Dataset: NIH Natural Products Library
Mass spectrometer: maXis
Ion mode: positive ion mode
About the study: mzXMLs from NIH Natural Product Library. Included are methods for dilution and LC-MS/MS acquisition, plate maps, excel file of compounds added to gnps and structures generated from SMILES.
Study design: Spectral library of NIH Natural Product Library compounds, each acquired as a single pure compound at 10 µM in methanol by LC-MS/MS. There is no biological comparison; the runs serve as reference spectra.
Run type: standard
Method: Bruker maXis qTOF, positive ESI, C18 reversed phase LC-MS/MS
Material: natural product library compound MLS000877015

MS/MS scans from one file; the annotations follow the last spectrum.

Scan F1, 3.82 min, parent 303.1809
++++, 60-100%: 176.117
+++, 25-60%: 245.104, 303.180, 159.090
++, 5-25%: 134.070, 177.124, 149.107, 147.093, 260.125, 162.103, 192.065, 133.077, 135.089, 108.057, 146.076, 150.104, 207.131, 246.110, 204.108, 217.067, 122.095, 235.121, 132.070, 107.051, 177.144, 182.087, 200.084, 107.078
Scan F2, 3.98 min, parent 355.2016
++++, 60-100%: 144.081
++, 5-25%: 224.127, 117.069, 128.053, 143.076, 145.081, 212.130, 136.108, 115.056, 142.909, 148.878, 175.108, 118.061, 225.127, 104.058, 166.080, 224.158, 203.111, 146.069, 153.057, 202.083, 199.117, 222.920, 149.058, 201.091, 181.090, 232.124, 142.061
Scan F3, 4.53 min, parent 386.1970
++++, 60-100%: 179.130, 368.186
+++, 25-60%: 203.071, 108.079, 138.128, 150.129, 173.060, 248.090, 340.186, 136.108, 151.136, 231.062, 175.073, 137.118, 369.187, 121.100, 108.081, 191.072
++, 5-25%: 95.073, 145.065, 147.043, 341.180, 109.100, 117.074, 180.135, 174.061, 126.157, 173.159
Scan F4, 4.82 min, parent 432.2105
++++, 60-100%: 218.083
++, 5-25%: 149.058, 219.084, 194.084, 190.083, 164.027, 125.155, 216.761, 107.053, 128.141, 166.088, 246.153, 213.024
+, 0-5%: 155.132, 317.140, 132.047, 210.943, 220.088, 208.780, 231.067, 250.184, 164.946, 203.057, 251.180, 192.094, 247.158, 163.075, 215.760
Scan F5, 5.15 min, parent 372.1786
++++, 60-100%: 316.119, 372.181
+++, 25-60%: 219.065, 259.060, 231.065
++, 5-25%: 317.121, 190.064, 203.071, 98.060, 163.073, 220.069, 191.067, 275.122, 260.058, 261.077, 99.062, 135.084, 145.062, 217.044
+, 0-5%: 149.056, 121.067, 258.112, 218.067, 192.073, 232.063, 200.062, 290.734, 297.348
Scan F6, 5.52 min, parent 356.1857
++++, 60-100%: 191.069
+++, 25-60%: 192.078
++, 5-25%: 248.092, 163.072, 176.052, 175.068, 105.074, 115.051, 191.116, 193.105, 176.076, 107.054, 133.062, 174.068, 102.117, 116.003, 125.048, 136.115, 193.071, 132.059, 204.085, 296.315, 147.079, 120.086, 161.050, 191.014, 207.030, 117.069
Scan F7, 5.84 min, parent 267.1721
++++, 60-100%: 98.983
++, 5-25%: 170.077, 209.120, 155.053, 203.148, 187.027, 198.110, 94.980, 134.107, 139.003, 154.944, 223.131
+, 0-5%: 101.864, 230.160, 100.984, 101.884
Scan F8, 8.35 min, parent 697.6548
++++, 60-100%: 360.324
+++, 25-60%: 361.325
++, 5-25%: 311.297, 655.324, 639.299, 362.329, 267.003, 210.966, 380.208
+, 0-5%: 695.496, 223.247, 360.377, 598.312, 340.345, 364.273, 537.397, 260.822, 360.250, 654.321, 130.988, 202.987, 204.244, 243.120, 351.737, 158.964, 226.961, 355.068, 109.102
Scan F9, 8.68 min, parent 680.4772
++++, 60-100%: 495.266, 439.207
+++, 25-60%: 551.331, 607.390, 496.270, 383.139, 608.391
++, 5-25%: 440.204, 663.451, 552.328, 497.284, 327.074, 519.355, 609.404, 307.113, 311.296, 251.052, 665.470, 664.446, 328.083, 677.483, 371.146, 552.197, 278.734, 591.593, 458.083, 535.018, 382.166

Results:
F1 (303.1809): Tentative composition C16H23N4O2+.
Peak formulas, by exact mass: 303.180: precursor; 245.104: C12H13N4O2+; 235.121: C11H15N4O2+; 176.117: C10H14N3+; 162.103: C9H12N3+; 159.090: C5H11N4O2+; 150.104: C8H12N3+; 149.107: C9H13N2+; 147.093: C9H11N2+; 134.070: C7H8N3+; 133.077: C8H9N2+; 122.095: C8H12N+; 108.057: C5H6N3+
F2 (355.2016): Ion formula C21H27N2O3+; adduct and structure open. Likely class: Indoles and derivatives.
Peak formulas, by exact mass: 225.127: C16H17O+; 224.127: C12H18NO3+; 212.130: C11H18NO3+; 201.091: C13H13O2+; 175.108: C7H15N2O3+; 153.057: C8H9O3+; 144.081: C10H10N+; 117.069: C9H9+; 115.056: C9H7+
F3 (386.1970): [M+H]+ of C22H27NO5; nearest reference Cc1c(C)c2ccc(OCC(=O)N3CCC4(O)CCCCC4C3)cc2oc1=O, or a close isomer. Could also be CCc1cc(=O)oc2cc(OCC(=O)N3CCC4(O)CCCCC4C3)ccc12.
Peak formulas, by exact mass: 368.186: C22H26NO4+; 248.090: C13H14NO4+; 203.071: C12H11O3+; 191.072: C11H11O3+; 179.130: C8H19O4+; 173.060: C11H9O2+; 150.129: C10H16N+; 145.065: C10H9O+; 138.128: C9H16N+; 121.100: C9H13+; 108.081: C7H10N+
F4 (432.2105): Tentative composition C22H30N3O6+.
Peak formulas, by exact mass: 317.140: C18H21O5+; 250.184: C15H24NO2+; 231.067: C13H11O4+; 218.083: C12H12NO3+; 203.057: C8H11O6+; 190.083: C6H12N3O4+; 166.088: C9H12NO2+
F5 (372.1786): Ion formula C21H26NO5+; adduct and structure open. Likely class: Coumarins and derivatives.
Peak formulas, by exact mass: 372.181: precursor; 316.119: C17H18NO5+; 261.077: C14H13O5+; 260.058: C13H10NO5+; 259.060: C14H11O5+; 258.112: C15H16NO3+; 231.065: C13H11O4+; 219.065: C12H11O4+; 203.071: C12H11O3+; 190.064: C14H8N+; 121.067: C8H9O+; 98.060: C5H8NO+
F6 (356.1857): Ion formula C21H26NO4+; adduct and structure open.
Peak formulas, by exact mass: 248.092: C13H14NO4+; 191.069: C11H11O3+; 117.069: C9H9+
F7 (267.1721): Ion formula C12H28O4P+; adduct and structure open. Likely class: Organic phosphoric acids and derivatives.
Ranked candidates for C12H27O4P [M+H]+: Tributyl phosphate, CCCCOP(=O)(OCCCC)OCCCC 25%; none of these 75%
Peak formulas, by exact mass: 98.983: H4O4P+
F8 (697.6548): Ion formula C44H86N2NaO2+; adduct and structure open. Another ion of the same compound would help confirm this.
Peak formulas, by exact mass: 311.297: C20H39O2+; 109.102: C8H13+
F9 (680.4772): Ion formula C42H67NO4P+; adduct and structure open. Likely class: Organic phosphoric acids and derivatives.
Peak formulas, by exact mass: 664.446: C41H63NO4P+; 663.451: C42H64O4P+; 609.404: C38H58O4P+; 608.391: C37H55NO4P+; 607.390: C38H56O4P+; 552.328: C33H47NO4P+; 551.331: C34H48O4P+; 519.355: C31H52O4P+; 497.284: C30H42O4P+; 495.266: C30H40O4P+; 440.204: C25H31NO4P+; 439.207: C26H32O4P+; 383.139: C22H24O4P+
